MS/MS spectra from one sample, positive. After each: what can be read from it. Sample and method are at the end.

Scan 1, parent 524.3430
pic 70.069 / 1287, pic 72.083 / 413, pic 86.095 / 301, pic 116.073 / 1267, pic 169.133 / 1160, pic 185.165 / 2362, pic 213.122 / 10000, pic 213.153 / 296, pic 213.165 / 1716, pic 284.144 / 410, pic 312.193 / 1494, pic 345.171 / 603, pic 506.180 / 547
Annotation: Peaks explained: 312.193 C15H26N3O4+, 284.144 C21H18N+, 213.165 C16H21+, 185.165 C10H21N2O+, 169.133 C9H17N2O+. C26H46N5O6+; most likely C26H45N5O6 as [M+H]+. No structure assigned. Class: Polypeptides. Confidence 0.95. Retention 10.5 min.

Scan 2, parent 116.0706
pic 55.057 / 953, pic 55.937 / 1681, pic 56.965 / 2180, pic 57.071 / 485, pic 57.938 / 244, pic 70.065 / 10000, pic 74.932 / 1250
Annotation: Peaks explained: 70.065 C4H8N+, 57.071 C4H9+. Ion formula C5H10NO2+; adduct and structure open. May be an in-source fragment. Confidence 1.00. Retention 10.6 min.

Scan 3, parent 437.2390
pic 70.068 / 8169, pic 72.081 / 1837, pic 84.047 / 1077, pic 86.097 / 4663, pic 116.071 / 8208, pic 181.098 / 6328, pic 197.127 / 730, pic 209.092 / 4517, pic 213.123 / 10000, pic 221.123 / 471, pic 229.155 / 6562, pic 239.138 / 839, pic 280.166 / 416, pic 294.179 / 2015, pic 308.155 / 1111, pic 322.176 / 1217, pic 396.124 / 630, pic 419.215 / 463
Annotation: Peaks explained: 213.123 C10H17N2O3+, 116.071 C5H10NO2+. C21H33N4O6+; most likely C21H32N4O6 as [M+H]+. No structure assigned. Confidence 0.98. Retention 10.6 min.

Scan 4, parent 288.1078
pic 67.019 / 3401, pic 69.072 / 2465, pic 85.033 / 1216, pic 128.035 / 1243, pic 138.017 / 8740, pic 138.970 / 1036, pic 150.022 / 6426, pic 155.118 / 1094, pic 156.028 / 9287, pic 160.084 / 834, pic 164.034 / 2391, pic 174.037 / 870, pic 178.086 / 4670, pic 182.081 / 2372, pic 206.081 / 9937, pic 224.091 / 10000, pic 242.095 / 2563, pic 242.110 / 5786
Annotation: Peaks explained: 224.091 C11H14NO4+, 206.081 C11H12NO3+, 182.081 C9H12NO3+, 178.086 C10H12NO2+, 128.035 C5H6NO3+. C12H18NO7+; most likely C12H17NO7 as [M+H]+. No structure assigned. Class: Carboxylic acids and derivatives. Confidence 0.95. Retention 10.7 min.

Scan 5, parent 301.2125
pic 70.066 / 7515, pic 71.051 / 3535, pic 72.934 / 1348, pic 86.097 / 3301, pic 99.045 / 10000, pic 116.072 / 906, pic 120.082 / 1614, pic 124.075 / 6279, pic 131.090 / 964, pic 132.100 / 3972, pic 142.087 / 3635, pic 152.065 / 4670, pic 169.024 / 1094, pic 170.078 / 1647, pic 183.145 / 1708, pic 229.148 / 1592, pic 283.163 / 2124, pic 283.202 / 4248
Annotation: Ion formula C15H29N2O4+; adduct and structure open. Confidence 0.97. Retention 10.7 min.

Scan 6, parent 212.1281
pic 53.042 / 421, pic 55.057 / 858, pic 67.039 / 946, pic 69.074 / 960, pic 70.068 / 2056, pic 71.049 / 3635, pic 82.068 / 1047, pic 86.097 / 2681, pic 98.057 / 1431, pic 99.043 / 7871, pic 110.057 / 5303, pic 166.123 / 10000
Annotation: Main product ions: 166.123 C10H16NO+, 99.043 C5H7O2+. Ion formula C11H18NO3+; adduct and structure open. Confidence 1.00. Retention 10.7 min.
Structure candidates, most likely first: 4-methyl-2-(4-oxopentanoylamino)pentanoic acid, CC(=O)CCC(=O)NC(CC(C)C)C(=O)O as [M+H-H2O]+ (39%); 4-methyl-2-(pent-4-ynoylamino)pentanoic acid, C#CCCC(=O)NC(CC(C)C)C(=O)O as [M+H]+ (3%); none of these (58%)

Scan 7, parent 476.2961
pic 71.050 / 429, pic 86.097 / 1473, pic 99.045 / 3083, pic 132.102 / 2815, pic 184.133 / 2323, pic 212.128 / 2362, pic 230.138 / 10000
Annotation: C22H42N3O8+; most likely C11H19NO4 as [2M+NH4]+. No structure assigned. This ion alone may not settle the call. Confidence 0.93. Retention 10.7 min.

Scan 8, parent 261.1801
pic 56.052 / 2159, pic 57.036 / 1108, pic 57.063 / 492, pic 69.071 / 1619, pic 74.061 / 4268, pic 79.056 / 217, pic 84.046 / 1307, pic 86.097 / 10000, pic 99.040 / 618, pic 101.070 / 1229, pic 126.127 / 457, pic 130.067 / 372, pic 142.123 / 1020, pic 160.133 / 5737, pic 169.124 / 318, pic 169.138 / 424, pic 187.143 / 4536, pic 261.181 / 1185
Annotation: Peaks explained: 160.133 C8H18NO2+, 86.097 C5H12N+. C12H25N2O4+; most likely C12H24N2O4 as [M+H]+. No structure assigned. Confidence 0.99. Retention 10.8 min.
Structure candidates for C12H24N2O4 [M+H]+, most likely first: CCOC(=O)C(NC(=O)C(N)C(C)O)C(C)CC (in silico) (19%); none of these (81%)

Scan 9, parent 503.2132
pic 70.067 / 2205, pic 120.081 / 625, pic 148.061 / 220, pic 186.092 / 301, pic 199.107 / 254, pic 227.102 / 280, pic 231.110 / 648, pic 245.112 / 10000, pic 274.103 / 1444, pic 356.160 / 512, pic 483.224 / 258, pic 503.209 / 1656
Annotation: Fragments: 274.103 C10H16N3O6+, 245.112 C10H17N2O5+, 231.110 C8H15N4O4+, 120.081 C8H10N+. C24H31N4O8+; most likely C24H30N4O8 as [M+H]+. No structure assigned. Confidence 0.98. Retention 10.8 min.
Structure candidates for C24H30N4O8 [M+H]+, most likely first: O=C(O)CCC(NC(=O)C1CCCN1C(=O)C(Cc1ccccc1)NC(=O)C1CCC(=O)N1)C(=O)O (in silico) (11%); COC(=O)C(CC(=O)O)NC(=O)C1CCCN1C(=O)C(Cc1ccccc1)NC(=O)C1CCC(=O)N1 (in silico) (4%); none of these (85%)

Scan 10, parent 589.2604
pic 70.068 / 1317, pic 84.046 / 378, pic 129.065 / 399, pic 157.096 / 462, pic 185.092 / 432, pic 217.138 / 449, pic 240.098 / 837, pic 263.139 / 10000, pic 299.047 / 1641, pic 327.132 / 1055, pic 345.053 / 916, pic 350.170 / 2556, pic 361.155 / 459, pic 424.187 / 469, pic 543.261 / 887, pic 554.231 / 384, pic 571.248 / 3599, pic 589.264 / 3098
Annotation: Main product ions: 571.248 C27H35N6O8+, 424.187 C23H26N3O5+, 361.155 C22H21N2O3+, 263.139 C14H19N2O3+, 240.098 C10H14N3O4+, 185.092 C8H13N2O3+. C27H37N6O9+; most likely C27H36N6O9 as [M+H]+. No structure assigned. Confidence 0.98. Retention 10.8 min.
Structure candidates for C27H36N6O9 [M+H]+, most likely first: NC(=O)CCC(NC(=O)C1CCC(=O)N1)C(=O)NC(CO)C(=O)N1CCCC1C(=O)NC(Cc1ccccc1)C(=O)O (in silico) (10%); none of these (90%)

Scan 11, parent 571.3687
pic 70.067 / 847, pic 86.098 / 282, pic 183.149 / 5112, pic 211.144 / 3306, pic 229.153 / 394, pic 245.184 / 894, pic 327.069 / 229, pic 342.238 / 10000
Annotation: Assigned ions: 342.238 C17H32N3O4+, 211.144 C11H19N2O2+, 183.149 C10H19N2O+. C28H51N4O8+; most likely C28H50N4O8 as [M+H]+. No structure assigned. Confidence 0.96. Retention 10.8 min.

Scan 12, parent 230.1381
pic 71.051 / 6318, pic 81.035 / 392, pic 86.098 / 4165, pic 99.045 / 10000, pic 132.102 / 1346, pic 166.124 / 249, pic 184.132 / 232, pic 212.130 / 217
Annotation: Assigned ions: 132.102 C6H14NO2+, 99.045 C5H7O2+. C11H20NO4+; most likely C11H19NO4 as [M+H]+. No structure assigned. Confidence 0.99. Retention 10.8 min.
Structure candidates for C11H19NO4 [M+H]+, most likely first: 4-methyl-2-(4-oxopentanoylamino)pentanoic acid, CC(=O)CCC(=O)NC(CC(C)C)C(=O)O (46%); none of these (54%)

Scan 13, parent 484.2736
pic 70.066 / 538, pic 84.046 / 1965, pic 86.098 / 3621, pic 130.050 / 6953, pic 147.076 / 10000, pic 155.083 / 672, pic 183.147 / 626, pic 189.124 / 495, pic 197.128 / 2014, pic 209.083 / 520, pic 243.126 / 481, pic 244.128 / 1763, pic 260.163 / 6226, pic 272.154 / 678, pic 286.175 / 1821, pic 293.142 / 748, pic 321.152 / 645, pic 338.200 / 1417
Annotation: C22H38N5O7+; most likely C22H37N5O7 as [M+H]+. No structure assigned. Confidence 0.90. Retention 10.8 min.
Structure candidates for C22H37N5O7 [M+H]+, most likely first: CCC(C)C(NC(=O)C1CCC(=O)N1)C(=O)NC(CC(C)C)C(=O)NC(CCC(N)=O)C(=O)O (in silico) (9%); CC(C)CC(NC(=O)C(CC(C)C)NC(=O)C1CCC(=O)N1)C(=O)NC(CCC(N)=O)C(=O)O (in silico) (4%); none of these (87%)

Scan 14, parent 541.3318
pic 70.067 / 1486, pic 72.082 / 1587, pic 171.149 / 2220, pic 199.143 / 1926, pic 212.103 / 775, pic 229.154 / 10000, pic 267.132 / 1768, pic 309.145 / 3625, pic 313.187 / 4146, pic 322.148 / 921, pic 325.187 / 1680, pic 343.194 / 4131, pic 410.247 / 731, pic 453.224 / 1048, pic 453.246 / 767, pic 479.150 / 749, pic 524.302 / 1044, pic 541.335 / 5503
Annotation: Fragment formulas: 343.194 C10H27N6O7+, 313.187 C14H25N4O4+. C25H45N6O7+; most likely C25H44N6O7 as [M+H]+. No structure assigned. Confidence 0.96. Retention 10.8 min.

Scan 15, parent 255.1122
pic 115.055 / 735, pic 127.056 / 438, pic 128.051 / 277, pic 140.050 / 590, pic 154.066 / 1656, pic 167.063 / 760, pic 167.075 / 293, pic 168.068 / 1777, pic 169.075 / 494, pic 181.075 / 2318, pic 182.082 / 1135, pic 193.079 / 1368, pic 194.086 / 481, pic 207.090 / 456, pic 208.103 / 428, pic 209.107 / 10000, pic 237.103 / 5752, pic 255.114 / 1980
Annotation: Fragment formulas: 237.103 C15H13N2O+, 209.107 C14H13N2+, 181.075 C12H9N2+, 154.066 C11H8N+. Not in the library, but it fragments like 3-(9H-pyrido(3,4-b)indol-1-yl)propanoic acid (O=C(O)CCc1nccc2c1[nH]c1ccccc12) offset by +14.0157 = +CH2. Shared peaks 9, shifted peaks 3. Ion C15H15N2O2+, neutral C15H14N2O2. Likely change: one more CH2 (methylated form or homolog). The link is tentative. Retention 10.9 min.

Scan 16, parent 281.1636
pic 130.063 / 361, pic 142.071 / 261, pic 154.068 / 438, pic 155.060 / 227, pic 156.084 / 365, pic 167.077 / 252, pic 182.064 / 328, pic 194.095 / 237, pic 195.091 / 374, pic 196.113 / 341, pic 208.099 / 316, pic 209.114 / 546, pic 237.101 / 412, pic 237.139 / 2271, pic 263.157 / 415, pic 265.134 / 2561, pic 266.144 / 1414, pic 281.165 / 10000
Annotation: Peaks explained: 265.134 C17H17N2O+, 237.139 C16H17N2+, 237.101 C15H13N2O+, 195.091 C13H11N2+. C18H21N2O+; most likely C18H20N2O as [M+H]+. No structure assigned. Confidence 0.91. Retention 10.9 min.

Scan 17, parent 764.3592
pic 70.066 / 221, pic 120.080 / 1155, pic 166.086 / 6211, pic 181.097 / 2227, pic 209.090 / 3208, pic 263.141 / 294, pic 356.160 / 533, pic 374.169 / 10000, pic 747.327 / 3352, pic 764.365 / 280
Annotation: C38H50N7O10+; most likely C19H23N3O5 as [2M+NH4]+. No structure assigned. This ion alone may not settle the call. Confidence 0.90. Retention 10.9 min.

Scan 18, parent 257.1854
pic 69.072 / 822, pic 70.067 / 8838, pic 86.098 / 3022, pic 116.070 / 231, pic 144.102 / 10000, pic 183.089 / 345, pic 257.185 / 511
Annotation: Fragment formulas: 144.102 C7H14NO2+, 86.098 C5H12N+. C13H25N2O3+; most likely C13H24N2O3 as [M+H]+. No structure assigned. Confidence 0.99. Retention 10.9 min.
Structure candidates for C13H24N2O3 [M+H]+, most likely first: CCOC(=O)C1CCCN1C(=O)C(N)C(C)CC (45%); none of these (55%)

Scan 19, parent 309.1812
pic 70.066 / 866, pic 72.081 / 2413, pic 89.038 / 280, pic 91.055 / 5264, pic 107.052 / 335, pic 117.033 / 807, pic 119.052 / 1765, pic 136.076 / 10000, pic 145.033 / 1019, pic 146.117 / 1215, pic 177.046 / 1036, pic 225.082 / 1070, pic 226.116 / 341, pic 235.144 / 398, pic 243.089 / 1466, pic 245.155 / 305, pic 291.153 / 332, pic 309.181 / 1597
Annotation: Fragments: 146.117 C7H16NO2+, 136.076 C8H10NO+, 91.055 C7H7+, 72.081 C4H10N+. C16H25N2O4+; most likely C16H24N2O4 as [M+H]+. No structure assigned. Class: Carboxylic acids and derivatives. Confidence 0.94. Retention 10.9 min.
Structure candidates for C16H24N2O4 [M+H]+, most likely first: CCOC(=O)C(NC(=O)C(N)Cc1ccc(O)cc1)C(C)C (in silico) (13%); none of these (87%)

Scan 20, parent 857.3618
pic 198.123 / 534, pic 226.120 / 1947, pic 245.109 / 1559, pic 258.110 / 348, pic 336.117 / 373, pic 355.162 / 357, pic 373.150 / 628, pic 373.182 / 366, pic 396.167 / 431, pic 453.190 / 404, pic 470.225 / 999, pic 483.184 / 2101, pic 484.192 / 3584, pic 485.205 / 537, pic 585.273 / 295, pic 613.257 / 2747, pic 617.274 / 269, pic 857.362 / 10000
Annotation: Not annotated. Retention 11.0 min.

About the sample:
Source given for the study: vinegar
Mass spectrometer: Agilent 5977B,  TripleTOF5600
Material: commercial vinegar
Study: Comprehensive Metabolomic Comparison of Five Cereal Vinegars Using Non-Targeted and Chemical Isotope Labeling LC-MS Analysis
Repository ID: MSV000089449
